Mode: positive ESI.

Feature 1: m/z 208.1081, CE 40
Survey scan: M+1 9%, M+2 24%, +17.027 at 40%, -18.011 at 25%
[208.1082 359 precursor, 166.1166 291, 166.0975 999 C8H12N3O+ (loss of C2H2O), 150.0663 164 C7H8N3O+ (loss of C3H6O), 149.0901 97, 149.0714 398 C8H9N2O+ (loss of C2H5NO), 148.0863 83 C8H10N3+ (loss of C2H4O2), 125.0707 77 C6H9N2O+ (loss of C4H5NO), 124.0871 689 C6H10N3+ (loss of C4H4O2), 115.9645 85, 84.0641 116, 84.0444 68 C4H6NO+ (loss of C6H8N2O), 83.0604 121 C4H7N2+ (loss of C6H7NO2), 59.0494 91 C3H7O+ (loss of C7H7N3O)]
Ion formula C10H14N3O2+; adduct and structure open. tR 23.6 min.

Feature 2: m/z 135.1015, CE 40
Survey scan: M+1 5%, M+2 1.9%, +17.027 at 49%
[112.1330 108, 107.0859 155, 107.0496 160, 79.0545 140, 78.9533 109, 73.0647 999 C4H9O+ (loss of C2H6O2)]
C6H15O3+; most likely C6H14O3 as [M+H]+. No structure assigned. Likely class: Organooxygen compounds. tR 23.6 min.
Candidates for C6H14O3 [M+H]+, with the chance of each: 25% 2-(2-Ethoxyethoxy)ethanol, CCOCCOCCO | 75% something else

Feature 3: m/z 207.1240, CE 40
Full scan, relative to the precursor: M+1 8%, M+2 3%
[207.1236 423 precursor, 189.1633 23, 184.0022 71, 166.0973 177 C8H12N3O+ (loss of C2H3N), 165.1134 999 C8H13N4+ (loss of C2H2O), 148.0867 318 C8H10N3+ (loss of C2H5NO), 137.0963 18, 133.9748 68, 124.0869 249 C6H10N3+ (loss of C4H5NO), 119.0855 24, 116.9718 36, 115.9638 170, 84.0446 50 C4H6NO+ (loss of C6H9N3), 83.0603 301 C4H7N2+ (loss of C6H8N2O), 81.0697 27, 73.0648 16, 66.0339 52 C4H4N+ (loss of C6H11N3O)]
Ion formula C10H15N4O+; adduct and structure open. tR 23.6 min.

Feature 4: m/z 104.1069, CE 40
[104.1070 999 precursor, 86.0601 130, 85.0375 15, 60.0809 163 C3H10N+ (loss of C2H4O), 58.0654 29 C3H8N+ (loss of C2H6O), 57.0337 45 C3H5O+ (loss of C2H9N)]
Ion formula C5H14NO+; adduct and structure open. tR 23.6 min.

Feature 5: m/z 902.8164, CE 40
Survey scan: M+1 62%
[603.5344 999 C39H71O4+, 557.0550 31, 272.1339 27, 235.1430 26, 149.1324 41 C11H17+, 135.1166 60 C10H15+, 121.1009 100 C9H13+, 109.1011 76 C8H13+, 107.0854 77 C8H11+, 97.1011 51 C7H13+, 95.0856 179 C7H11+, 93.0697 67 C7H9+, 83.0855 137 C6H11+, 81.0698 140 C6H9+, 79.0542 77 C6H7+, 69.0701 159 C5H9+, 67.0602 35, 67.0540 136 C5H7+]
[M+NH4]+ of TG 54:3, C57H104O6 (rule-based lipid annotation). Sum composition; the individual chains are not resolved. tR 23.6 min.

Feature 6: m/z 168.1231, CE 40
[151.0970 398 C6H15O4+ (loss of NH3), 123.0114 988, 117.9591 178, 95.0597 257, 89.0595 999 C4H9O2+ (loss of C2H9NO2), 59.0492 174 C3H7O+ (loss of C3H11NO3)]
C6H18NO4+; most likely C6H14O4 as [M+NH4]+. No structure assigned. Likely class: Organooxygen compounds. tR 23.6 min.
Candidates for C6H14O4 [M+NH4]+, with the chance of each: 58% Triethylene glycol, OCCOCCOCCO | 42% something else

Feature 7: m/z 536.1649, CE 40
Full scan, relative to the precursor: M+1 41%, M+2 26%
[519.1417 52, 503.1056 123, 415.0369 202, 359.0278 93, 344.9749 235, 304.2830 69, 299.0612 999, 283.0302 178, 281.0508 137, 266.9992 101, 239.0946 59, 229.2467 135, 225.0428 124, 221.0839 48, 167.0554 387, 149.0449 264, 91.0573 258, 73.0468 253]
Unassigned. tR 23.6 min.

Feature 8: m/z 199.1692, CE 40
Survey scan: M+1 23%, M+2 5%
[199.1672 108 precursor, 190.0479 73, 163.1485 71 C12H19+ (loss of 2 H2O), 158.1542 197, 116.9618 146, 111.1168 683 C8H15+ (loss of C4H8O2), 111.0439 113, 108.8629 60, 93.0706 85 C7H9+ (loss of C5H14O2), 85.0647 67 C5H9O+ (loss of C7H14O), 83.0857 117 C6H11+ (loss of C6H12O2), 81.0699 75 C6H9+ (loss of C6H14O2), 74.0964 87, 71.0492 61 C4H7O+ (loss of C8H16O), 69.0699 999 C5H9+ (loss of C7H14O2), 65.9193 47, 57.0701 84 C4H9+ (loss of C8H14O2), 55.0544 130 C4H7+ (loss of C8H16O2)]
Ion formula C12H23O2+; adduct and structure open. tR 23.6 min.

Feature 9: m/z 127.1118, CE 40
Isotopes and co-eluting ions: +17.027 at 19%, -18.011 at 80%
[127.1126 178 precursor, 109.1015 297 C8H13+ (loss of H2O), 109.0645 642, 105.0135 137, 81.0699 999 C6H9+ (loss of C2H6O), 79.0541 170 C6H7+ (loss of C2H8O), 73.0648 125 C4H9O+ (loss of C4H6), 69.0701 179 C5H9+ (loss of C3H6O), 67.0545 169 C5H7+ (loss of C3H8O), 57.0277 127, 51.9767 107]
Ion formula C8H15O+; adduct and structure open. May be an in-source fragment. tR 23.6 min.

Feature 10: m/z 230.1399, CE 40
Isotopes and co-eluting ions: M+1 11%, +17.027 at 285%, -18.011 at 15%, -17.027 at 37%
[230.1400 999 precursor, 150.8574 17, 148.0868 304 C8H10N3+ (loss of C4H6N2), 107.0604 28 C6H7N2+ (loss of C6H9N3), 104.1347 17, 58.0652 46 C3H8N+ (loss of C9H8N4)]
Tentative composition C12H16N5+. tR 23.6 min.

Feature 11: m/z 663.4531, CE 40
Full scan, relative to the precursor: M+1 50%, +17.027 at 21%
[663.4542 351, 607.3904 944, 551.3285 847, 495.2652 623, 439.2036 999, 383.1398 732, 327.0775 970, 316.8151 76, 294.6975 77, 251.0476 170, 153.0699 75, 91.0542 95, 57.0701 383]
Unassigned. tR 23.6 min.

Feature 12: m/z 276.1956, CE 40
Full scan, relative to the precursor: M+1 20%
[276.1961 292 precursor, 234.1850 999 C15H24NO+ (loss of C2H2O), 233.1901 144 C16H25O+ (loss of HNCO), 218.1548 37, 217.1590 75 C15H21O+ (loss of C2H5NO), 203.8181 35, 178.1238 64, 177.1272 60 C12H17O+ (loss of C5H9NO), 161.0966 50 C11H13O+ (loss of C6H13NO), 111.0692 37, 57.0701 159 C4H9+]
Ion formula C17H26NO2+; adduct and structure open. tR 23.6 min.

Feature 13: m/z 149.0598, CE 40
[149.0594 143 precursor, 121.0394 295, 121.0284 999 C7H5O2+ (loss of C2H4), 111.0440 92 C6H7O2+ (loss of C3H2), 105.0332 119 C7H5O+ (loss of C2H4O), 93.0334 187 C6H5O+ (loss of C3H4O), 65.0386 375 C5H5+ (loss of C4H4O2)]
Ion formula C9H9O2+; adduct and structure open. tR 23.6 min.
Candidates for C9H10O3 [M+H-H2O]+, with the chance of each: 20% Ethyl salicylate, CCOC(=O)c1ccccc1O | 3% 2-Ethoxybenzoic acid, CCOc1ccccc1C(=O)O | 77% something else

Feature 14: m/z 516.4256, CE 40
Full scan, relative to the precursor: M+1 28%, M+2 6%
[355.2836 999 C21H39O4+ (loss of C8H19NO2), 327.2530 604 C19H35O4+ (loss of C10H23NO2), 312.0452 44, 273.7978 45, 205.8862 43, 155.1423 45 C10H19O+, 127.1118 367 C8H15O+, 109.1018 85 C8H13+, 95.0853 87 C7H11+, 85.1014 54 C6H13+, 81.0700 84 C6H9+, 71.0856 170 C5H11+, 67.0542 84 C5H7+, 57.0701 706 C4H9+]
C29H58NO6+; most likely C29H54O6 as [M+NH4]+. No structure assigned. Likely class: Glycerolipids. tR 23.6 min.

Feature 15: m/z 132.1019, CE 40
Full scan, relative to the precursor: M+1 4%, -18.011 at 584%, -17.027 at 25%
[132.1019 999 precursor, 125.0197 7, 114.0914 200 C6H12NO+ (loss of H2O), 103.8826 8, 90.0549 14, 88.0756 66 C4H10NO+ (loss of C2H4O), 86.0964 9 C5H12N+ (loss of CH2O2), 84.0807 23 C5H10N+ (loss of CH4O2), 70.0651 62 C4H8N+ (loss of C2H6O2)]
Level 3: C6H13NO2 | [M+H]+ | 4-(2-Hydroxyethyl)morpholine or isomer | OCCN1CCOCC1. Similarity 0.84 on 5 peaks. tR 23.6 min.

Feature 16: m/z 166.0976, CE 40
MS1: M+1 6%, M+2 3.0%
[166.0977 382 precursor, 149.0709 51 C8H9N2O+ (loss of NH3), 125.0709 67 C6H9N2O+ (loss of C2H3N), 125.0365 24, 124.1101 14, 124.0869 999 C6H10N3+ (loss of C2H2O), 123.0911 12, 123.0791 27, 121.0762 13, 120.0809 19, 115.9640 17, 107.0488 12, 87.0441 12, 84.0444 24, 83.0603 23, 73.0647 40]
Ion formula C8H12N3O+; adduct and structure open. tR 23.6 min.

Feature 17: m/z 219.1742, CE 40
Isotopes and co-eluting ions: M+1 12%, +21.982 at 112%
[219.1743 999 precursor, 203.1426 210 C14H19O+ (loss of CH4), 201.1644 24 C15H21+ (loss of H2O), 161.1323 30 C12H17+ (loss of C3H6O), 161.0947 22, 145.1013 27 C11H13+ (loss of C4H10O), 140.9995 27, 133.1013 29 C10H13+ (loss of C5H10O), 121.1010 41 C9H13+ (loss of C6H10O), 119.0857 38 C9H11+ (loss of C6H12O), 111.0442 27, 107.0849 32 C8H11+ (loss of C7H12O), 107.0703 32, 95.0492 51 C6H7O+ (loss of C9H16), 89.0600 29, 55.0548 25 C4H7+ (loss of C11H16O)]
Ion formula C15H23O+; adduct and structure open. tR 23.6 min.

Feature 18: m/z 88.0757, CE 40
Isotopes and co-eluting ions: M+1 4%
[72.0806 118, 72.0444 999 C3H6NO+ (loss of CH4), 61.0479 113, 60.0446 150 C2H6NO+ (loss of C2H4)]
Ion formula C4H10NO+; adduct and structure open. May be an in-source fragment. tR 23.6 min.

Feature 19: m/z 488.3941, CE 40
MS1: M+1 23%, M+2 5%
[327.2524 999 C19H35O4+ (loss of C8H19NO2), 304.2780 55, 228.8645 150, 170.8005 45, 127.1118 222 C8H15O+, 109.1011 58 C8H13+, 67.0543 37, 57.0700 443 C4H9+]
Ion formula C27H54NO6+; adduct and structure open. Likely class: Glycerolipids. tR 23.7 min.

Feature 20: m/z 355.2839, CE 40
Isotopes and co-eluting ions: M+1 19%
[355.2839 999 precursor, 304.2964 40, 285.0083 28, 227.2797 100, 155.1431 299 C10H19O+, 137.1320 26, 127.1118 293 C8H15O+, 109.1011 89 C8H13+, 95.0855 190 C7H11+, 85.1012 134 C6H13+, 81.0698 131 C6H9+, 73.0467 20, 71.0855 243 C5H11+, 69.0697 19, 67.0543 103 C5H7+, 57.0700 700 C4H9+]
Ion formula C21H39O4+; adduct and structure open. May be an in-source fragment. tR 23.7 min.

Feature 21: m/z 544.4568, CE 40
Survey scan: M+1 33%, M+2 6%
[383.3166 450 C23H43O4+ (loss of C8H19NO2), 355.2838 999 C21H39O4+ (loss of C10H23NO2), 304.2805 127, 229.2544 208, 155.1436 132 C10H19O+, 137.1329 69 C10H17+, 127.1118 176 C8H15O+, 109.1014 61 C8H13+, 95.0856 207 C7H11+, 85.1012 88 C6H13+, 81.0700 208 C6H9+, 71.0856 245 C5H11+, 57.0701 405 C4H9+]
C31H62NO6+; most likely C31H58O6 as [M+NH4]+. No structure assigned. Likely class: Glycerolipids. tR 23.7 min.

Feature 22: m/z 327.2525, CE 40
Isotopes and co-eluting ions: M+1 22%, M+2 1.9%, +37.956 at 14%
[327.2525 651 precursor, 309.1598 28, 251.0458 21, 250.9993 33, 233.0360 19, 232.9329 16, 226.2170 39, 174.9919 101, 153.0693 25, 152.0622 23, 127.1116 502 C8H15O+, 109.1011 142 C8H13+, 98.9841 659, 95.0489 24, 81.0697 18, 69.0339 16, 67.0541 82 C5H7+, 57.0700 999 C4H9+]
Ion formula C19H35O4+; adduct and structure open. May be an in-source fragment. tR 23.7 min.

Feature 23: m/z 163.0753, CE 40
[163.0749 357 precursor, 145.0650 110 C10H9O+ (loss of H2O), 135.0442 47 C8H7O2+ (loss of C2H4), 133.0285 54 C8H5O2+ (loss of C2H6), 126.8891 29, 121.1014 30, 117.0697 27, 107.0856 68 C8H11+ (loss of C2O2), 105.0335 999 C7H5O+ (loss of C3H6O), 101.0960 41, 95.0494 31, 91.0542 40 C7H7+ (loss of C3H4O2), 89.0596 123, 77.0388 36, 57.0702 122, 55.0545 75 C4H7+ (loss of C6H4O2)]
Ion formula C10H11O2+; adduct and structure open. tR 23.7 min.
Candidates for C10H10O2 [M+H]+, with the chance of each: 18% Benzoylacetone, CC(=O)CC(=O)c1ccccc1 | 82% something else

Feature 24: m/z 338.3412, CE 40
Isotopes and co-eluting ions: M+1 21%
[338.3411 999 precursor, 321.3141 250 C22H41O+ (loss of NH3), 303.3039 108 C22H39+ (loss of H2O + NH3), 135.1167 92 C10H15+, 114.0912 77 C6H12NO+, 111.1168 123 C8H15+, 109.1009 111 C8H13+, 107.0856 66 C8H11+, 97.1010 209 C7H13+, 95.0853 133 C7H11+, 93.0698 67 C7H9+, 83.0855 291 C6H11+, 81.0698 99 C6H9+, 71.0854 120 C5H11+, 69.0700 306 C5H9+, 67.0541 71 C5H7+, 57.0700 127 C4H9+, 55.0544 157 C4H7+]
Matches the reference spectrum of FA 22:1 amide: C22H43NO, ion [M+H]+. Class: fatty acid amide. tR 23.7 min.

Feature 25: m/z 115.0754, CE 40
[97.0841 304, 97.0648 407 C6H9O+ (loss of H2O), 80.0575 492, 79.0542 140 C6H7+ (loss of 2 H2O), 73.0648 119 C4H9O+ (loss of C2H2O), 70.0732 174, 69.0698 999 C5H9+ (loss of CH2O2), 57.0336 134 C3H5O+ (loss of C3H6O)]
C6H11O2+; most likely C6H10O2 as [M+H]+. No structure assigned. Likely class: Lactones. tR 23.7 min.
Candidates for C6H10O2 [M+H]+, with the chance of each: 26% Caprolactone, O=C1CCCCCO1 | 4% Hexane-2,5-dione, CC(=O)CCC(C)=O | 4% Gamma-Caprolactone, CCC1CCC(=O)O1 | 4% 3,4-hexanedione, CCC(=O)C(=O)CC | 62% something else

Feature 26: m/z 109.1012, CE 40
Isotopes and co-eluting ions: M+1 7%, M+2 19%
[109.1012 999 precursor, 107.0853 61, 81.0700 407 C6H9+ (loss of C2H4), 79.0541 137 C6H7+ (loss of C2H6), 67.0542 662 C5H7+ (loss of C3H6)]
Ion formula C8H13+; adduct and structure open. tR 23.7 min.

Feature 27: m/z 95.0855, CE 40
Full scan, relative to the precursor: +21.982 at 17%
[95.0855 999 precursor, 93.0701 146, 86.0804 73, 68.0493 109, 67.0542 540 C5H7+ (loss of C2H4), 55.0543 85 C4H7+ (loss of C3H4)]
Ion formula C7H11+; adduct and structure open. tR 23.7 min.

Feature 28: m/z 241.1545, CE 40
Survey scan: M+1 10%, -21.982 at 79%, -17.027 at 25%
[241.1555 779 precursor, 223.1340 35, 195.1397 35, 171.1127 999 C8H15N2O2+ (loss of C4H6O), 171.0325 43, 126.0914 117 C7H12NO+ (loss of C5H9NO2), 125.1073 653 C7H13N2+ (loss of C5H8O3), 101.1410 36, 71.0493 47 C4H7O+ (loss of C8H14N2O2)]
Ion formula C12H21N2O3+; adduct and structure open. Likely class: Carboxylic acids and derivatives. tR 23.7 min.

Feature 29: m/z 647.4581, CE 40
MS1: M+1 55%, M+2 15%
[647.4573 999 precursor, 441.2882 82, 404.2237 43, 385.2304 54, 347.1773 153 C20H28O3P+, 291.1143 178 C16H20O3P+, 235.0521 156 C12H12O3P+, 233.1845 63, 147.1169 333 C11H15+, 98.0520 42, 95.0494 41, 57.0701 222 C4H9+]
C42H64O3P+; most likely C42H63O3P as [M+H]+. No structure assigned. Likely class: Benzene and substituted derivatives. tR 23.7 min.
Candidates for C42H63O3P [M+H]+, with the chance of each: 30% Irgafos 168, CC(C)(C)c1ccc(OP(Oc2ccc(C(C)(C)C)cc2C(C)(C)C)Oc2ccc(C(C)(C)C)cc2C(C)(C)C)c(C(C)(C)C)c1 | 7% tris(3,5-ditert-butylphenyl) phosphite, CC(C)(C)c1cc(OP(Oc2cc(C(C)(C)C)cc(C(C)(C)C)c2)Oc2cc(C(C)(C)C)cc(C(C)(C)C)c2)cc(C(C)(C)C)c1 | 63% something else

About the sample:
Acquired on: Thermo Q Exactive HF-X Orbitrap
Run type: pooled QC
Method: data-dependent MS/MS, positive mode
This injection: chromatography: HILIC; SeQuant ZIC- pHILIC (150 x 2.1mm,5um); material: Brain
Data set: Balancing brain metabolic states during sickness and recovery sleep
